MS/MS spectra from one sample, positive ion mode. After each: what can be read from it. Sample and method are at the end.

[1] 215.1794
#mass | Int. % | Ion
69.0705 | 10 | C5H9+ loss of C11H14
81.0704 | 10 | C6H9+ loss of C10H14
93.0702 | 10 | C7H9+ loss of C9H14
95.0858 | 19 | C7H11+ loss of C9H12
105.0703 | 11 | C8H9+ loss of C8H14
107.0858 | 21 | C8H11+ loss of C8H12
109.1014 | 15 | C8H13+ loss of C8H10
119.0858 | 19 | C9H11+ loss of C7H12
121.1013 | 16 | 
131.0855 | 14 | 
133.1011 | 18 | 
145.1011 | 45 | 
147.1168 | 11 | 
159.1167 | 73 | 
160.1204 | 9 | 
173.1324 | 38 | 
187.1481 | 14 | C14H19+ loss of C2H4
215.1792 | 100 | precursor
The ion is C16H23+. tR 8.3 min.

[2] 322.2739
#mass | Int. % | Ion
69.0341 | 24 | C4H5O+
69.0705 | 34 | C5H9+
81.0704 | 55 | C6H9+
93.0703 | 43 | C7H9+
95.0859 | 100 | C7H11+
107.0858 | 45 | C8H11+
109.1015 | 79 | C8H13+
113.0599 | 24 | C6H9O2+
119.0857 | 31 | C9H11+
121.1012 | 43 | 
123.1170 | 45 | 
133.1012 | 27 | 
135.1168 | 30 | 
149.1325 | 29 | C11H17+ loss of C9H19NO2
161.1324 | 23 | C12H17+ loss of C8H19NO2
163.1481 | 73 | C12H19+ loss of C8H17NO2
217.1945 | 31 | C16H25+ loss of C4H11NO2
265.1560 | 32 | 
The ion is C20H36NO2+. tR 8.3 min.

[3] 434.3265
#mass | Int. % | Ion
57.0706 | 10 | C4H9+
69.0706 | 4 | C5H9+
74.0970 | 100 | 
81.0705 | 6 | C6H9+
93.0704 | 7 | C7H9+
95.0859 | 11 | C7H11+
105.0700 | 4 | C8H9+
107.0859 | 6 | C8H11+
109.1014 | 6 | C8H13+
119.0858 | 4 | 
121.1015 | 6 | 
133.1012 | 4 | 
145.1013 | 4 | 
147.1169 | 4 | 
157.1008 | 5 | 
171.1167 | 5 | 
183.1173 | 4 | 
231.1744 | 9 | C16H23O+
The ion is C26H44NO4+. tR 8.4 min.

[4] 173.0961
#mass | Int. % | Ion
57.0342 | 58 | C3H5O+ loss of C9H8
91.0547 | 12 | C7H7+ loss of C5H6O
104.0710 | 21 | 
105.0703 | 21 | C8H9+ loss of C4H4O
117.0699 | 10 | C9H9+ loss of C3H4O
119.0855 | 26 | C9H11+ loss of C3H2O
122.0194 | 13 | 
128.0708 | 14 | 
131.0855 | 84 | 
132.0803 | 31 | 
133.1011 | 15 | 
145.1007 | 22 | 
146.0814 | 29 | 
147.1171 | 10 | 
148.0970 | 36 | 
149.9403 | 16 | 
150.0143 | 19 | 
173.0962 | 100 | precursor
The ion is C12H13O+. tR 8.4 min.

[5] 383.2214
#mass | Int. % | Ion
74.0970 | 67 | 
81.0704 | 28 | C6H9+
95.0859 | 93 | C7H11+
109.1014 | 31 | C8H13+
157.1012 | 70 | 
159.1168 | 55 | 
169.1010 | 48 | C13H13+
171.1167 | 59 | 
173.1323 | 49 | 
181.1011 | 28 | C14H13+
183.1167 | 54 | C14H15+
185.1326 | 24 | C14H17+ loss of C10H14O4
195.1167 | 100 | C15H15+ loss of C9H16O4
197.1326 | 39 | C15H17+ loss of C9H14O4
209.1323 | 41 | C16H17+ loss of C8H14O4
223.1479 | 36 | C17H19+ loss of C7H12O4
225.1636 | 28 | C17H21+ loss of C7H10O4
265.1946 | 40 | C20H25+ loss of C4H6O4
The ion is C24H31O4+. Class: Prenol lipids. tR 8.4 min.

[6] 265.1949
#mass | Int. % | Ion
81.0703 | 20 | C6H9+ loss of C14H16
95.0859 | 64 | C7H11+ loss of C13H14
109.1014 | 21 | C8H13+ loss of C12H12
155.0854 | 21 | C12H11+ loss of C8H14
157.1013 | 17 | 
169.1010 | 28 | C13H13+ loss of C7H12
171.1166 | 20 | 
181.1008 | 18 | C14H13+ loss of C6H12
183.1166 | 24 | C14H15+ loss of C6H10
195.1167 | 100 | C15H15+ loss of C5H10
196.1203 | 17 | 
197.1325 | 22 | C15H17+ loss of C5H8
209.1325 | 21 | C16H17+ loss of C4H8
211.1474 | 12 | 
223.1478 | 17 | C17H19+ loss of C3H6
225.1270 | 12 | 
225.1634 | 14 | C17H21+ loss of C3H4
265.1943 | 35 | precursor
The ion is C20H25+. tR 8.4 min.
Ranked candidates for C20H28O2 [M+H-2H2O]+: C=C(C)c1ccc2c(c1)C(O)CC1C(C)(CO)CCCC21C: 0.13; not listed: 0.87

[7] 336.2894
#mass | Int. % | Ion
57.0705 | 16 | C4H9+
58.0658 | 18 | 
67.0548 | 12 | C5H7+
69.0705 | 11 | C5H9+
74.0970 | 100 | 
76.0763 | 14 | 
81.0704 | 23 | C6H9+
93.0702 | 17 | C7H9+
95.0860 | 26 | C7H11+
99.0447 | 13 | C5H7O2+
105.0705 | 10 | C8H9+
107.0858 | 17 | C8H11+
109.1015 | 15 | C8H13+
119.0859 | 21 | C9H11+
121.1013 | 27 | 
133.1010 | 17 | 
135.1171 | 11 | 
175.1474 | 12 | C13H19+ loss of C8H19NO2
The ion is C21H38NO2+. tR 8.4 min.

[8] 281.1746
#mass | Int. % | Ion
55.0550 | 16 | C4H7+
69.0705 | 8 | C5H9+
81.0704 | 8 | C6H9+
83.0860 | 8 | C6H11+ loss of C10H14O4
95.0859 | 10 | C7H11+ loss of C9H14O4
123.0442 | 58 | C7H7O2+ loss of C9H18O2
149.0597 | 26 | C9H9O2+ loss of C7H16O2
161.0596 | 31 | 
163.0754 | 12 | C10H11O2+ loss of C6H14O2
165.0544 | 12 | C9H9O3+ loss of C7H16O
171.0804 | 15 | 
175.0754 | 22 | 
223.1114 | 10 | 
240.1143 | 16 | 
241.1219 | 25 | 
263.1639 | 100 | C16H23O3+ loss of H2O
264.1674 | 18 | 
281.1716 | 10 | 
C16H25O4+; most likely C16H24O4 as [M+H]+. No structure assigned. Class: Benzene and substituted derivatives. tR 8.5 min.
Ranked candidates for C16H24O4 [M+H]+: 2,4-dihydroxy-6-nonylbenzoic acid, CCCCCCCCCc1cc(O)cc(O)c1C(=O)O (in silico): 0.15; 2,3-dihydroxy-6-nonylbenzoic acid, CCCCCCCCCc1ccc(O)c(O)c1C(=O)O: 0.04; Cytosporone U, CCCCCCCCc1c(O)cc(O)cc1CC(=O)O: 0.03; not listed: 0.78

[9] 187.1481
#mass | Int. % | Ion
57.0705 | 8 | C4H9+ loss of C10H10
81.0704 | 11 | C6H9+ loss of C8H10
93.0705 | 7 | C7H9+ loss of C7H10
95.0859 | 16 | C7H11+ loss of C7H8
105.0701 | 34 | C8H9+ loss of C6H10
107.0858 | 6 | C8H11+ loss of C6H8
117.0700 | 6 | C9H9+ loss of C5H10
119.0857 | 19 | C9H11+ loss of C5H8
131.0856 | 51 | 
133.1014 | 8 | 
143.0855 | 6 | C11H11+ loss of C3H8
145.1012 | 88 | 
146.1046 | 11 | 
147.0807 | 6 | 
159.1169 | 19 | 
167.0554 | 7 | 
172.1245 | 13 | C13H16+•
187.1480 | 100 | precursor
The ion is C14H19+. tR 8.5 min.

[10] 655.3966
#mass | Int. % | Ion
74.0970 | 60 | 
81.0704 | 11 | C6H9+
93.0703 | 10 | C7H9+
95.0857 | 17 | C7H11+
107.0859 | 17 | C8H11+
109.1014 | 13 | C8H13+
119.0855 | 10 | C9H11+
121.1014 | 13 | 
133.1010 | 13 | 
145.1011 | 10 | 
159.1172 | 10 | 
171.1165 | 9 | 
173.1326 | 9 | 
321.1823 | 100 | C20H26NaO2+
322.1856 | 24 | 
339.1927 | 55 | C20H28NaO3+
340.1965 | 11 | 
655.4003 | 12 | precursor
The ion is C40H56NaO6+. Another ion of the same compound would help confirm this. tR 8.5 min.

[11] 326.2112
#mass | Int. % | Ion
81.0703 | 9 | C6H9+
95.0859 | 14 | C7H11+
185.0957 | 7 | C13H13O+ loss of C8H15NO
197.1323 | 100 | C15H17+ loss of C6H11NO2
198.1358 | 17 | 
207.1167 | 55 | C16H15+ loss of C5H13NO2
208.1197 | 10 | 
211.1479 | 11 | C16H19+ loss of C5H9NO2
225.1270 | 15 | C16H17O+ loss of C5H11NO
227.1795 | 8 | C17H23+ loss of C4H5NO2
249.1637 | 37 | C19H21+ loss of C2H7NO2
250.1666 | 10 | 
251.1801 | 13 | C19H23+ loss of C2H5NO2
266.1900 | 88 | C19H24N+ loss of C2H4O2
267.1967 | 20 | 
269.1898 | 22 | C19H25O+ loss of C2H3NO
284.2005 | 13 | C19H26NO+ loss of C2H2O
308.2005 | 9 | C21H26NO+ loss of H2O
C21H28NO2+; most likely C21H27NO2 as [M+H]+. No structure assigned. tR 8.6 min.

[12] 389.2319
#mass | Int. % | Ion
69.0705 | 23 | C5H9+
74.0970 | 72 | 
81.0704 | 17 | C6H9+
93.0703 | 14 | C7H9+
95.0859 | 22 | C7H11+
107.0857 | 17 | C8H11+
109.1015 | 17 | C8H13+
121.1013 | 15 | 
123.1170 | 21 | 
131.0857 | 16 | 
133.1012 | 20 | 
147.1168 | 14 | 
161.0960 | 100 | C11H13O+
163.1120 | 16 | C11H15O+
175.1117 | 92 | C12H15O+
176.1151 | 14 | 
189.1277 | 19 | C13H17O+
271.2058 | 31 | C19H27O+ loss of C4H6O4
C23H33O5+; most likely C23H32O5 as [M+H]+. No structure assigned. tR 8.6 min.

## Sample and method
Source given for the study: environmental samples
Instrument: Q Exactive HF
Preparation in this study: Soil extracts analysed by LC-MS/MS on a Q Exactive HF in positive mode.
Run details: material: forest soil; method: positive mode LC-MS/MS, Q Exactive HF; setting: forest
Study: Tuebingen Forest Soil Meta-Metabolome
